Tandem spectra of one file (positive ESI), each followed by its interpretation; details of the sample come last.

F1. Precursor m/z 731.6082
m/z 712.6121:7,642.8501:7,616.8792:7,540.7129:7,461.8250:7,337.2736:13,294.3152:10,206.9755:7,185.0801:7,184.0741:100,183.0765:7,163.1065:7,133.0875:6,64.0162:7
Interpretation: sphingomyelin; SM 36:1;O2; C41H83N2O6P; [M+H]+. Only the total of carbons and double bonds is known. Eluted at 399 s.
Peak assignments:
294.3152 C20H40N+
184.0741 C5H15NO4P+
183.0765 C8H11N2O3+
163.1065 C6H15N2O3+

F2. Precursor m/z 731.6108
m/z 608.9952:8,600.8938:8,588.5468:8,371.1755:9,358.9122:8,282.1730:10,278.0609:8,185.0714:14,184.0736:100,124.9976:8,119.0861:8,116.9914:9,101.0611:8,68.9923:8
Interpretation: SM 36:1;O2, C41H83N2O6P, [M+H]+; sphingomyelin by its class-specific fragments. Eluted at 400 s.
Peak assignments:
588.5468 C35H75NO3P+ (loss of C6H9NO3)
184.0736 C5H15NO4P+
124.9976 C4HN2O3+
119.0861 C9H11+
101.0611 C5H9O2+

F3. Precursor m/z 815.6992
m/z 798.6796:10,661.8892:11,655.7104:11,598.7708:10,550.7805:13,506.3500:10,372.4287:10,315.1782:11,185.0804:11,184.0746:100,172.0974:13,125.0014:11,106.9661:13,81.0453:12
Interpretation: Level 3: SM 42:1;O2 | C47H95N2O6P | [M+H]+. Eluted at 421 s.
Peak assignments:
798.6796 C47H93NO6P+ (loss of NH3)
172.0974 C8H14NO3+
125.0014 C2H6O4P+

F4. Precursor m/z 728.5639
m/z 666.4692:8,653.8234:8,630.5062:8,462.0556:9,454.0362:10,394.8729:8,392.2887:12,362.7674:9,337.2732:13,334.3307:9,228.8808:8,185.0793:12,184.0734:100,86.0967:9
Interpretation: Level 4: C41H79NO7P+. Eluted at 426 s.
Peak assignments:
337.2732 C21H37O3+
184.0734 C5H15NO4P+
86.0967 C5H12N+

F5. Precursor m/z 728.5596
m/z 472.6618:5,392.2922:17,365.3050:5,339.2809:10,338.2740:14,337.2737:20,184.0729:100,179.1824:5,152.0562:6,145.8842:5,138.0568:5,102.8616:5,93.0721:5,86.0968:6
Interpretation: Best ion formula, uncertain: C41H79NO7P+. Likely class: Glycerophospholipids. Confidence 0.74. Eluted at 476 s.
Peak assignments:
365.3050 C23H41O3+
337.2737 C21H37O3+
184.0729 C5H15NO4P+
138.0568 C7H8NO2+
86.0968 C5H12N+

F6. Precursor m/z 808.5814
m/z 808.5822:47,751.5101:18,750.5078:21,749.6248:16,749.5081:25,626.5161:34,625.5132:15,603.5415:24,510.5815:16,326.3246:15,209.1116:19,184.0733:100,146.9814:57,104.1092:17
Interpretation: Composition C44H84NNaO8P+; not identified further. This ion alone may not settle the call. Confidence 0.96. Eluted at 498 s.
Peak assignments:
808.5822 precursor
750.5078 C40H74NNaO8P+ (loss of C4H10)
749.5081 C41H75NaO8P+ (loss of C3H9N)
603.5415 C39H71O4+
146.9814 C2H5NaO4P+

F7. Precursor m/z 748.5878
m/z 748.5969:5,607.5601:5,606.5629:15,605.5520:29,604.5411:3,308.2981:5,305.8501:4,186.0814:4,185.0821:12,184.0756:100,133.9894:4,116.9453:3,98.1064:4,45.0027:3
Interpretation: [M+H]+ of PC 33:0, C41H82NO8P. Confidence 0.91. Eluted at 549 s.
Peak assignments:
606.5629 C35H77NO4P+ (loss of C6H6O4)
605.5520 C39H73O4+ (loss of C2H10NO4P)
308.2981 C20H38NO+
185.0821 C9H13O4+

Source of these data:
Instrument: maXis
Method: RPLC positive mode, maXis impact HD
Run type: blank
Data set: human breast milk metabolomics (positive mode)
Tags: breast milk, prenatal, drugs
MassIVE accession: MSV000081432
